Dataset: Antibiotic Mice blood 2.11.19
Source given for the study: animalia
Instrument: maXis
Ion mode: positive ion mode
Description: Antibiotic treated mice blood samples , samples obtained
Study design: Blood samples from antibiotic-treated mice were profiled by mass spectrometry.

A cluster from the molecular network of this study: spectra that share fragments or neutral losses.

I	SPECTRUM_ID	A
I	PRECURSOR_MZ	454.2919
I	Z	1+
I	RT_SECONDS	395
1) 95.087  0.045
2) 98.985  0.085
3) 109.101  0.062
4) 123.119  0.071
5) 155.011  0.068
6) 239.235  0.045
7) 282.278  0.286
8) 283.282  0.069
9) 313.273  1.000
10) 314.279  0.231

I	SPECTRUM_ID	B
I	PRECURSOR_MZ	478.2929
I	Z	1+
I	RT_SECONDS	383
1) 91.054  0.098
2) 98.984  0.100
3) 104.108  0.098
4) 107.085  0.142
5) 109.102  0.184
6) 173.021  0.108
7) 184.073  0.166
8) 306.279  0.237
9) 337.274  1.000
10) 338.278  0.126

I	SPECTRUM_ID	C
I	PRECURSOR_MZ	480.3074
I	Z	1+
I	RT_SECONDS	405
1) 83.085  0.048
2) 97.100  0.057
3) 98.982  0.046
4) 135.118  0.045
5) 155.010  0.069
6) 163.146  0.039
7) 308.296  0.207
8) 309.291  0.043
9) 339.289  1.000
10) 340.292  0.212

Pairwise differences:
A to C: +26.016, +C2H2
B to C: +2.015, +H2

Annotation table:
C: [M+H]+ of LPE 18:1, C23H46NO7P (rule-based lipid annotation).
A: lysophosphatidylethanolamine; LPE 16:0; C21H44NO7P; [M+H]+.
B: Ion formula C23H45NO7P+; adduct and structure open.
